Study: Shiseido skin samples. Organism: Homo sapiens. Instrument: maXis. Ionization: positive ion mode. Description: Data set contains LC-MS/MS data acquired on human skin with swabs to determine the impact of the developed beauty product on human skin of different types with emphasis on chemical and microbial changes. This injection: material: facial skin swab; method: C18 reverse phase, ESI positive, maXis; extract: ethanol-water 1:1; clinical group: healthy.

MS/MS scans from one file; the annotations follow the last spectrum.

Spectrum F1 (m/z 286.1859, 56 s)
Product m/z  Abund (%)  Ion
101.059  13  C5H9O2+ (C6H19NO5 lost)
133.087  5  C6H13O3+ (C5H15NO4 lost)
145.083  8
151.097  4  C6H15O4+ (C5H13NO3 lost)
157.086  3
163.094  4
163.128  5
207.124  6  C9H19O5+ (C2H9NO2 lost)
215.202  5
223.017  4
232.037  5
241.032  6
259.044  7
269.162  100  C11H25O7+ (NH3 lost)
271.162  3
Spectrum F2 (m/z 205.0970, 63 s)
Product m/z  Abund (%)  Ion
132.079  2  C9H10N+ (C2H3NO2 lost)
142.065  1
144.082  1  C10H10N+ (CH3NO2 lost)
146.059  13  C9H8NO+ (C2H5NO lost)
159.093  4  C10H11N2+ (CH2O2 lost)
170.059  2  C11H8NO+ (H2O + NH3 lost)
186.946  1
188.070  100  C11H10NO2+ (NH3 lost)
189.075  10
205.098  25  C11H13N2O2+ (precursor)
Spectrum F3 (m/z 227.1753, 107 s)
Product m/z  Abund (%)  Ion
86.096  3  C5H12N+ (C7H11NO2 lost)
100.112  18  C6H14N+ (C6H9NO2 lost)
101.115  4
116.072  5  C5H10NO2+ (C7H13N lost)
123.083  2
162.997  2
181.145  2
191.059  3
202.983  2
209.164  15  C12H21N2O+ (H2O lost)
210.171  2
227.177  100  C12H23N2O2+ (precursor)
Spectrum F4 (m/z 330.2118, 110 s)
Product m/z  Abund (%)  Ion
89.074  4
101.062  10  C5H9O2+
101.107  2
133.086  4
133.104  5
145.086  18  C7H13O3+ (C6H19NO5 lost)
151.096  5  C6H15O4+ (C7H17NO4 lost)
164.083  3
195.135  4
207.125  6
208.116  4
210.887  2
219.131  5
225.132  4
233.137  2
235.015  4
239.083  4
241.068  4
242.910  2
249.122  4
251.149  2
260.916  2
276.910  2
283.127  2
301.046  2
307.174  2
311.153  3
313.134  1
313.185  100  C13H29O8+ (NH3 lost)
313.305  2
314.190  17
328.266  5
Spectrum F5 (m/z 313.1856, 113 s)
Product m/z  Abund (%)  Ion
87.044  2  C4H7O2+
89.060  5  C4H9O2+
89.102  2
90.062  3
101.059  27  C5H9O2+
107.071  5  C4H11O3+
110.069  5
119.075  2
133.086  6  C6H13O3+ (C7H16O5 lost)
145.085  12  C7H13O3+ (C6H16O5 lost)
146.088  3
146.138  2
151.098  4  C6H15O4+ (C7H14O4 lost)
152.100  2
177.111  2  C8H17O4+ (C5H12O4 lost)
181.108  3  C7H17O5+ (C6H12O3 lost)
189.111  4
195.121  2  C8H19O5+ (C5H10O3 lost)
207.123  8  C9H19O5+ (C4H10O3 lost)
208.124  2
217.124  1
225.130  2
234.045  2
239.002  2
251.152  6  C11H23O6+ (C2H6O2 lost)
262.914  3
267.047  2
269.161  2  C11H25O7+ (C2H4O lost)
269.231  3
281.107  3
287.049  2
294.911  3
295.174  2  C13H27O7+ (H2O lost)
295.914  2
297.871  2
313.185  100  C13H29O8+ (precursor)
Spectrum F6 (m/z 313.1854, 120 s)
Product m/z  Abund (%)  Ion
87.042  1  C4H7O2+
89.060  12  C4H9O2+
101.060  22  C5H9O2+
102.061  1
107.068  2
133.087  13  C6H13O3+ (C7H16O5 lost)
134.090  2
145.085  20  C7H13O3+ (C6H16O5 lost)
145.120  1
146.089  2
151.098  6  C6H15O4+ (C7H14O4 lost)
163.097  8  C7H15O4+ (C6H14O4 lost)
163.138  1
165.106  1
177.115  2
184.131  1
189.114  5
190.112  1
195.100  1
195.124  4  C8H19O5+ (C5H10O3 lost)
196.130  1
207.122  8  C9H19O5+ (C4H10O3 lost)
207.161  1  C10H23O4+ (C3H6O4 lost)
208.123  2
225.134  3  C9H21O6+ (C4H8O2 lost)
233.138  1
251.150  2  C11H23O6+ (C2H6O2 lost)
252.152  1
259.902  1
269.161  5  C11H25O7+ (C2H4O lost)
294.917  1
295.172  1
313.185  100  C13H29O8+ (precursor)
Spectrum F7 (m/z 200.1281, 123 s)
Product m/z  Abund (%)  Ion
95.084  9  C7H11+ (C3H7NO3 lost)
96.091  1
106.991  1
112.111  7  C7H14N+ (C3H4O3 lost)
154.122  100  C9H16NO+ (CH2O2 lost)
154.160  1
155.123  4
156.125  1
164.972  1
177.003  1
180.066  1
181.972  1
183.037  1
194.976  1
200.128  72  C10H18NO3+ (precursor)
Spectrum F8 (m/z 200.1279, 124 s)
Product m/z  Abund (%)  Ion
93.072  1
95.087  13  C7H11+ (C3H7NO3 lost)
112.112  11  C7H14N+ (C3H4O3 lost)
123.084  1
127.115  2
154.123  100  C9H16NO+ (CH2O2 lost)
155.126  11
155.157  1
157.106  1
159.970  1
182.129  2
200.128  74  C10H18NO3+ (precursor)
Spectrum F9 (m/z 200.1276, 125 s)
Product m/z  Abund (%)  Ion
95.086  14  C7H11+ (C3H7NO3 lost)
112.111  8  C7H14N+ (C3H4O3 lost)
154.123  100  C9H16NO+ (CH2O2 lost)
154.157  2
155.124  7
182.114  1
183.120  2
200.129  69  C10H18NO3+ (precursor)
Spectrum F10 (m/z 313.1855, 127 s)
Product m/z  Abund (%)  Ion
88.047  1
89.060  12  C4H9O2+
101.060  9  C5H9O2+
103.074  1
107.069  2  C4H11O3+
119.069  3  C5H11O3+ (C8H18O5 lost)
133.086  33  C6H13O3+ (C7H16O5 lost)
134.044  2
134.089  2
145.087  9  C7H13O3+ (C6H16O5 lost)
146.089  2
149.060  1
151.095  5
163.099  6  C7H15O4+ (C6H14O4 lost)
171.097  2
177.089  1
177.113  3  C8H17O4+ (C5H12O4 lost)
181.107  2  C7H17O5+ (C6H12O3 lost)
189.112  13
190.117  1
191.083  2
207.123  9  C9H19O5+ (C4H10O3 lost)
208.145  2
213.092  1
219.054  1
235.051  2
239.149  2  C10H23O6+ (C3H6O2 lost)
251.151  3  C11H23O6+ (C2H6O2 lost)
252.152  1
276.911  1
283.175  3  C12H27O7+ (CH2O lost)
294.899  1
295.170  1
295.914  1
298.163  1
313.186  100  C13H29O8+ (precursor)
Spectrum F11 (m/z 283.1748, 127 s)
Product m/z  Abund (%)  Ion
89.060  16  C4H9O2+ (piece *CCOCCO)
91.073  2
107.069  6  C4H11O3+ (piece *OCCOCCO)
133.086  23  C6H13O3+ (piece *CCOCCOCCO)
133.999  1
134.090  3
149.094  2
153.126  4  C10H17O+ (C2H10O6 lost)
167.028  2
167.184  2
176.075  4
177.005  3
177.111  20  C8H17O4+ (piece *CCOCCOCCOCCO)
177.152  1
178.113  2
195.122  6  C8H19O5+ (piece *OCCOCCOCCOCCO)
213.089  2
222.108  2
222.140  2
223.116  2  C9H19O6+ (C3H8O lost)
239.146  2
251.109  2
263.182  1
265.254  2
268.304  1
283.174  100  C12H27O7+ (precursor)
Spectrum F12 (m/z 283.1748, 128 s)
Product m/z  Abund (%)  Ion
89.059  16  C4H9O2+ (C8H18O5 lost)
90.098  1
133.087  25  C6H13O3+ (C6H14O4 lost)
134.091  2
135.106  2
137.058  2
177.111  24  C8H17O4+ (C4H10O3 lost)
178.117  2
195.122  8  C8H19O5+ (C4H8O2 lost)
221.139  3
239.150  7  C10H23O6+ (C2H4O lost)
259.150  2
267.147  2
273.118  2
281.018  1
283.176  100  C12H27O7+ (precursor)
Spectrum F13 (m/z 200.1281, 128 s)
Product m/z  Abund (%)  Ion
95.049  16  C6H7O+ (C4H11NO2 lost)
95.085  48  C7H11+ (C3H7NO3 lost)
96.088  11
107.969  7
112.114  47  C7H14N+ (C3H4O3 lost)
140.104  16
154.124  100  C9H16NO+ (CH2O2 lost)
155.054  12
155.125  6
156.074  12
158.119  18  C8H16NO2+ (C2H2O lost)
158.972  8
176.990  15
177.077  15
178.070  9
182.114  10
183.107  8
189.043  9
193.036  7
194.990  9
195.060  9
200.128  81  C10H18NO3+ (precursor)
Spectrum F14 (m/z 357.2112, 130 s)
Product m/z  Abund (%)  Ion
83.046  2
87.045  2  C4H7O2+
89.060  13  C4H9O2+
90.065  2
99.043  1  C5H7O2+
101.060  12  C5H9O2+
121.103  2  C9H13+
133.086  22  C6H13O3+
145.086  16  C7H13O3+
146.091  5
151.094  5
163.100  9
177.111  9  C8H17O4+ (C7H16O5 lost)
184.109  2
189.113  9  C9H17O4+ (C6H16O5 lost)
195.080  1
195.121  10  C8H19O5+ (C7H14O4 lost)
196.125  1
198.085  2
207.126  12
208.124  2
209.139  4  C9H21O5+ (C6H12O4 lost)
213.172  2
215.132  3
233.133  1
239.151  4  C10H23O6+ (C5H10O3 lost)
251.149  6  C11H23O6+ (C4H10O3 lost)
269.158  3  C11H25O7+ (C4H8O2 lost)
270.164  2
295.167  2
313.186  2  C13H29O8+ (C2H4O lost)
337.213  2
338.907  3
339.204  1  C15H31O8+ (H2O lost)
343.424  2
357.213  100  C15H33O9+ (precursor)
Spectrum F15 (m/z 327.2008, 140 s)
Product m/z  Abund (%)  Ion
87.042  2  C4H7O2+
89.059  12  C4H9O2+
108.074  2
123.120  2
132.113  1
133.086  46  C6H13O3+ (C8H18O5 lost)
135.139  1
165.027  2
175.098  2  C8H15O4+ (C6H16O4 lost)
177.112  20  C8H17O4+ (C6H14O4 lost)
193.108  1
214.059  2
221.142  1
222.135  3
239.148  5  C10H23O6+ (C4H8O2 lost)
265.161  1
283.140  1
283.173  6  C12H27O7+ (C2H4O lost)
305.231  2
305.884  2
306.942  2
310.201  1
316.127  1
327.202  100  C14H31O8+ (precursor)
Spectrum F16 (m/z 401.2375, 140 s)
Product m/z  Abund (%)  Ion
89.059  10  C4H9O2+
101.059  11  C5H9O2+
107.072  2  C4H11O3+
131.071  2  C6H11O3+
133.086  27  C6H13O3+
134.091  4
145.085  20  C7H13O3+
146.092  2
151.097  7  C6H15O4+
163.096  2  C7H15O4+
175.094  2
177.115  7
183.078  1
189.113  15  C9H17O4+
190.119  1
195.123  9  C8H19O5+
196.124  2
207.124  7  C9H19O5+ (C8H18O5 lost)
215.132  2
221.134  2
233.138  2
239.148  8  C10H23O6+ (C7H14O4 lost)
251.148  9  C11H23O6+ (C6H14O4 lost)
252.154  1
253.155  1
269.157  1  C11H25O7+ (C6H12O3 lost)
284.183  1
288.202  1
295.174  4  C13H27O7+ (C4H10O3 lost)
296.206  1
305.134  1
313.185  5  C13H29O8+ (C4H8O2 lost)
357.214  2  C15H33O9+ (C2H4O lost)
358.221  1
399.219  2
401.237  100  C17H37O10+ (precursor)
Spectrum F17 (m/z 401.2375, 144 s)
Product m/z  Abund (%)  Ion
89.060  12  C4H9O2+
101.060  6  C5H9O2+
107.069  2
119.069  2
132.975  2
133.086  45  C6H13O3+
133.113  2
134.089  4
145.084  16
146.108  2
151.100  3
163.097  3  C7H15O4+
175.095  4  C8H15O4+
177.113  8  C8H17O4+
177.135  3
189.109  10
190.137  2
193.982  2
195.125  7  C8H19O5+
207.121  5  C9H19O5+ (C8H18O5 lost)
215.127  2  C11H19O4+ (C6H18O6 lost)
220.096  2
221.142  3
235.865  2
239.153  6
251.153  4
283.179  3
295.170  5
307.166  2
312.882  2
313.107  2
313.191  2
314.183  2
348.859  2
357.210  2  C15H33O9+ (C2H4O lost)
401.238  100  C17H37O10+ (precursor)
Spectrum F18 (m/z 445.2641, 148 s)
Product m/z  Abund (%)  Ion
83.049  1
87.043  1  C4H7O2+
89.060  9  C4H9O2+
99.043  1  C5H7O2+
101.061  7  C5H9O2+
133.087  25  C6H13O3+
134.089  1
145.087  14  C7H13O3+
151.093  1
151.112  1
161.121  1
163.095  5  C7H15O4+
177.112  10  C8H17O4+
178.111  1
189.111  11  C9H17O4+
189.144  1
195.123  5  C8H19O5+
207.121  3  C9H19O5+
221.137  3  C10H21O5+
233.136  1  C11H21O5+
233.208  1
234.143  1
239.147  5  C10H23O6+
251.150  3  C11H23O6+ (C8H18O5 lost)
252.155  1
253.159  1
283.173  3  C12H27O7+ (C7H14O4 lost)
295.176  7  C13H27O7+ (C6H14O4 lost)
313.183  2  C13H29O8+ (C6H12O3 lost)
339.197  2
357.210  3  C15H33O9+ (C4H8O2 lost)
358.846  1
383.223  1
401.240  2  C17H37O10+ (C2H4O lost)
429.095  1
445.265  100  C19H41O11+ (precursor)

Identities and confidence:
F1 (286.1859): Ion C11H28NO7+, likely [M+NH4]+ of C11H24O7; structure open. (p = 0.94).
Ranked candidates for C11H24O7 [M+NH4]+: 1,3-bis[2-(2-hydroxyethoxy)ethoxy]propan-2-ol, OCCOCCOCC(O)COCCOCCO 27%; OCCOCC(CO)(COCCO)COCCO 10%; COCC(O)COCC(O)COCC(O)COC 5%; COCC(CO)(CO)COCC(CO)(CO)CO 4%; OCCOCCOCCOCC(CO)(CO)CO 4%; not listed 50%
F2 (205.0970): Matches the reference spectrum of Tryptophan. Formula C11H12N2O2, ion [M+H]+, structure NC(Cc1c[nH]c2ccccc12)C(=O)O. The isomer O=C(O)CNCc1c[nH]c2ccccc12 fits about as well.
F3 (227.1753): Composition C12H23N2O2+; not identified further. (p = 0.98)
F4 (330.2118): Composition C13H32NO8+; not identified further. This ion alone may not settle the call. (p = 0.93)
F5 (313.1856): Ion C13H29O8+, likely [M+H]+ of C13H28O8; structure open. Likely class: Glycerolipids.
Ranked candidates for C13H28O8 [M+H]+: OCCOCCOCCOCC(O)COCCOCCO (in silico) 10%; pentaerythritol ethoxylate (3/4 EO/OH), OCCOCC(COCCO)(COCCO)COCCO 6%; OCCOCCOCCOCCOCC(O)COCCO (in silico) 3%; not listed 81%
F6 (313.1854): Ion C13H29O8+, likely [M+H]+ of C13H28O8; structure open.
Ranked candidates for C13H28O8 [M+H]+: OCCOCCOCCOCC(O)COCCOCCO (in silico) 10%; pentaerythritol ethoxylate (3/4 EO/OH), OCCOCC(COCCO)(COCCO)COCCO 6%; OCCOCCOCCOCCOCC(O)COCCO (in silico) 3%; not listed 81%
F7 (200.1281): Ion C10H18NO3+, likely [M+H]+ of C10H17NO3; structure open. (p = 0.98).
Ranked candidates for C10H17NO3 [M+H]+: 4-(acetamidomethyl)cyclohexane-1-carboxylic acid, CC(=O)NCC1CCC(C(=O)O)CC1 27%; 1-acetamido-4-methylcyclohexane-1-carboxylic acid, CC(=O)NC1(C(=O)O)CCC(C)CC1 7%; 2-acetamido-2-cyclohexylacetic acid, CC(=O)NC(C(=O)O)C1CCCCC1 6%; not listed 60%
F8 (200.1279): Ion C10H18NO3+, likely [M+H]+ of C10H17NO3; structure open. (p = 0.98).
Ranked candidates for C10H17NO3 [M+H]+: 4-(acetamidomethyl)cyclohexane-1-carboxylic acid, CC(=O)NCC1CCC(C(=O)O)CC1 27%; 1-acetamido-4-methylcyclohexane-1-carboxylic acid, CC(=O)NC1(C(=O)O)CCC(C)CC1 7%; 2-acetamido-2-cyclohexylacetic acid, CC(=O)NC(C(=O)O)C1CCCCC1 6%; not listed 60%
F9 (200.1276): Ion C10H18NO3+, likely [M+H]+ of C10H17NO3; structure open.
Ranked candidates for C10H17NO3 [M+H]+: 4-(acetamidomethyl)cyclohexane-1-carboxylic acid, CC(=O)NCC1CCC(C(=O)O)CC1 27%; 1-acetamido-4-methylcyclohexane-1-carboxylic acid, CC(=O)NC1(C(=O)O)CCC(C)CC1 7%; 2-acetamido-2-cyclohexylacetic acid, CC(=O)NC(C(=O)O)C1CCCCC1 6%; not listed 60%
F10 (313.1855): Ion C13H29O8+, likely [M+H]+ of C13H28O8; structure open. Likely class: Glycerolipids. (p = 0.96).
Ranked candidates for C13H28O8 [M+H]+: OCCOCCOCCOCC(O)COCCOCCO (in silico) 10%; pentaerythritol ethoxylate (3/4 EO/OH), OCCOCC(COCCO)(COCCO)COCCO 6%; OCCOCCOCCOCCOCC(O)COCCO (in silico) 3%; not listed 81%
F11 (283.1748): Best structure, with high confidence: Hexaethylene glycol, OCCOCCOCCOCCOCCOCCO (C12H26O7, [M+H]+). Likely class: Organooxygen compounds.
Ranked candidates for C12H26O7 [M+H]+: Hexaethylene glycol, OCCOCCOCCOCCOCCOCCO 91%; not listed 9%
F12 (283.1748): Formula C12H26O7, ion [M+H]+. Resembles Hexaethylene glycol (OCCOCCOCCOCCOCCOCCO) but not peak for peak; possibly an isomer.
F13 (200.1281): Ion C10H18NO3+, likely [M+H]+ of C10H17NO3; structure open. (p = 0.98).
Ranked candidates for C10H17NO3 [M+H]+: 1-acetamido-4-methylcyclohexane-1-carboxylic acid, CC(=O)NC1(C(=O)O)CCC(C)CC1 16%; not listed 84%
F14 (357.2112): Ion C15H33O9+, likely [M+H]+ of C15H32O9; structure open. (p = 0.96).
Ranked candidates for C15H32O9 [M+H]+: 1,3-bis[2-[2-(2-hydroxyethoxy)ethoxy]ethoxy]propan-2-ol, OCCOCCOCCOCC(O)COCCOCCOCCO 8%; OCCOCCOCC(COCCOCCO)OCCOCCO 8%; OCCOCCOCCOCCOCCOCCOCC(O)CO 4%; not listed 80%
F15 (327.2008): Composition C14H31O8+; not identified further. Likely class: Organooxygen compounds.
F16 (401.2375): Ion C17H37O10+, likely [M+H]+ of C17H36O10; structure open. (p = 0.97)
F17 (401.2375): Ion C17H37O10+, likely [M+H]+ of C17H36O10; structure open. (p = 0.95)
F18 (445.2641): Composition C19H41O11+; not identified further.
